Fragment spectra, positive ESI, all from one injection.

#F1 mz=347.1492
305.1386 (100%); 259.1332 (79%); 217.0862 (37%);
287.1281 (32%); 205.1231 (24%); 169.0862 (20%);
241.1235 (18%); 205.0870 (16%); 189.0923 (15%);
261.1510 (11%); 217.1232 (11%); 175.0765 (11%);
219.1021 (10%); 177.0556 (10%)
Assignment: Ion formula C19H23O6+; adduct and structure open. RT 5.0 min.
Assigned peaks: 305.1386 C17H21O5+ loss of C2H2O; 287.1281 C17H19O4+ loss of C2H4O2; 259.1332 C16H19O3+ loss of C3H4O3; 241.1235 C16H17O2+ loss of C3H6O4; 219.1021 C13H15O3+ loss of C6H8O3; 217.1232 C14H17O2+ loss of C5H6O4; 217.0862 C13H13O3+ loss of C6H10O3; 205.1231 C13H17O2+ loss of C6H6O4; 205.0870 C12H13O3+ loss of C7H10O3; 189.0923 C12H13O2+ loss of C7H10O4; 177.0556 C10H9O3+ loss of C9H14O3; 175.0765 C11H11O2+ loss of C8H12O4; 169.0862 C9H13O3+ loss of C10H10O3

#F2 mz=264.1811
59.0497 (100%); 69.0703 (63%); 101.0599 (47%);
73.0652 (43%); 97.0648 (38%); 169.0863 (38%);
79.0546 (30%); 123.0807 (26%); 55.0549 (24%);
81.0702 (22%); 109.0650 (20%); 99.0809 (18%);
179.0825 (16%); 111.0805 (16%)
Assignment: Ion C12H26NO5+, likely [M+NH4]+ of C12H22O5; structure open. RT 3.6 min.
Assigned peaks: 169.0863 C9H13O3+ loss of C3H13NO2; 111.0805 C7H11O+ loss of C5H15NO4; 109.0650 C7H9O+ loss of C5H17NO4; 101.0599 C5H9O2+ loss of C7H17NO3; 99.0809 C6H11O+ loss of C6H15NO4; 97.0648 C6H9O+ loss of C6H17NO4; 81.0702 C6H9+ loss of C6H17NO5; 79.0546 C6H7+ loss of C6H19NO5; 73.0652 C4H9O+ loss of C8H17NO4; 69.0703 C5H9+ loss of C7H17NO5; 59.0497 C3H7O+; 55.0549 C4H7+

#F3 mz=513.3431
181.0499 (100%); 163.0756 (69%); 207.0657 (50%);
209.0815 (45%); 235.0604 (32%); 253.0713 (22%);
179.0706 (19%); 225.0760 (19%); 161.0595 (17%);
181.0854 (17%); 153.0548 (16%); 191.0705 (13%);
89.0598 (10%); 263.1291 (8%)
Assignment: Ion formula C28H49O8+; adduct and structure open. RT 7.7 min.
Assigned peaks: 263.1291 C15H19O4+; 253.0713 C12H13O6+; 235.0604 C12H11O5+; 225.0760 C11H13O5+; 209.0815 C11H13O4+; 207.0657 C11H11O4+; 191.0705 C11H11O3+; 181.0499 C9H9O4+; 179.0706 C10H11O3+; 163.0756 C10H11O2+; 161.0595 C10H9O2+; 153.0548 C8H9O3+

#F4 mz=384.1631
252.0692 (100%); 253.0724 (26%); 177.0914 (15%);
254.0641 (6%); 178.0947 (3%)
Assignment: Ion C22H26NO3S+, likely [M+H]+ of C22H25NO3S; structure open. RT 6.0 min.
Assigned peaks: 254.0641 C15H12NOS+ loss of C7H14O2; 252.0692 C12H14NO3S+ loss of C10H12; 177.0914 C11H13O2+

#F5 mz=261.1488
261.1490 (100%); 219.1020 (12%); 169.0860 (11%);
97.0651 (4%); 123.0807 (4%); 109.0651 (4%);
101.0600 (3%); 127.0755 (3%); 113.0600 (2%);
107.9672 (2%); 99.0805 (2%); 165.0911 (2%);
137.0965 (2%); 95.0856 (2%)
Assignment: Ion formula C16H21O3+; adduct and structure open. RT 5.0 min.
Assigned peaks: 261.1490 C16H21O3+ precursor; 219.1020 C13H15O3+ loss of C3H6; 169.0860 C9H13O3+ loss of C7H8; 165.0911 C10H13O2+ loss of C6H8O; 137.0965 C9H13O+ loss of C7H8O2; 127.0755 C7H11O2+ loss of C9H10O; 113.0600 C6H9O2+ loss of C10H12O; 109.0651 C7H9O+ loss of C9H12O2; 101.0600 C5H9O2+ loss of C11H12O; 99.0805 C6H11O+ loss of C10H10O2; 97.0651 C6H9O+ loss of C10H12O2; 95.0856 C7H11+ loss of C9H10O3

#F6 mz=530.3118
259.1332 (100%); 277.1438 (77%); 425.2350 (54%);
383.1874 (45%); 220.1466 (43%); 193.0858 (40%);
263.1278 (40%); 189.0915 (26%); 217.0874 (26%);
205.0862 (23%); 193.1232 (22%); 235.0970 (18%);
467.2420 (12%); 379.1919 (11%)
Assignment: Ion C30H44NO7+, likely [M+NH4]+ of C30H40O7; structure open. RT 5.6 min.
Assigned peaks: 425.2350 C26H33O5+ loss of C4H11NO2; 383.1874 C23H27O5+ loss of C7H17NO2; 277.1438 C16H21O4+; 263.1278 C15H19O4+; 259.1332 C16H19O3+; 235.0970 C13H15O4+; 220.1466 C14H20O2+•; 217.0874 C13H13O3+; 205.0862 C12H13O3+; 193.1232 C12H17O2+; 193.0858 C11H13O3+; 189.0915 C12H13O2+

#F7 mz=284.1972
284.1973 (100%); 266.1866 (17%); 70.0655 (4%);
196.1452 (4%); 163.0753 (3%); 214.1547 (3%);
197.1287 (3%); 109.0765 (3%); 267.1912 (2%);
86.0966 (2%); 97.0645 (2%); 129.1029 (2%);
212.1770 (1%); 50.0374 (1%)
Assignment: Ion formula probably C14H26N3O3+. RT 2.0 min.
Assigned peaks: 284.1973 C14H26N3O3+ precursor; 266.1866 C14H24N3O2+ loss of H2O; 214.1547 C10H20N3O2+ loss of C4H6O; 212.1770 C11H22N3O+ loss of C3H4O2; 197.1287 C10H17N2O2+ loss of C4H9NO; 196.1452 C10H18N3O+ loss of C4H8O2; 129.1029 C6H13N2O+ loss of C8H13NO2; 109.0765 C6H9N2+ loss of C8H17NO3; 97.0645 C6H9O+ loss of C8H17N3O2; 86.0966 C5H12N+ loss of C9H14N2O3; 70.0655 C4H8N+

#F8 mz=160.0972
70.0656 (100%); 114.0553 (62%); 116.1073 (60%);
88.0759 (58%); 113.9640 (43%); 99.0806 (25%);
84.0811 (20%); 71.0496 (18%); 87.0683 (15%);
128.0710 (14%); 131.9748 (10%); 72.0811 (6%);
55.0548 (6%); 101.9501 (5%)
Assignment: Ion C7H14NO3+, likely [M+H]+ of C7H13NO3; structure open. RT 2.3 min.
Assigned peaks: 128.0710 C6H10NO2+ loss of CH4O; 116.1073 C6H14NO+ loss of CO2; 114.0553 C5H8NO2+ loss of C2H6O; 99.0806 C6H11O+ loss of CH3NO2; 88.0759 C4H10NO+ loss of C3H4O2; 84.0811 C5H10N+ loss of C2H4O3; 72.0811 C4H10N+ loss of C3H4O3; 71.0496 C4H7O+ loss of C3H7NO2; 70.0656 C4H8N+ loss of C3H6O3; 55.0548 C4H7+ loss of C3H7NO3

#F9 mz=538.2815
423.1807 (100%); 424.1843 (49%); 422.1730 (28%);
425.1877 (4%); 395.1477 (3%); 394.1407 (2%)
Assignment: Unknown. RT 6.5 min.

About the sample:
Organism: Homo sapiens
Acquired on: Q Exactive
Study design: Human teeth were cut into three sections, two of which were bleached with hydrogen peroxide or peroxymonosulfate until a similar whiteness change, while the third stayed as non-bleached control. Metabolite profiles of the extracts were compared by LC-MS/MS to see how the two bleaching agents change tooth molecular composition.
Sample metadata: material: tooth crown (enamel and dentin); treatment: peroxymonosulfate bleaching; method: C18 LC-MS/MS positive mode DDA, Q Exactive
Study: phase 3 300 human teeth samples
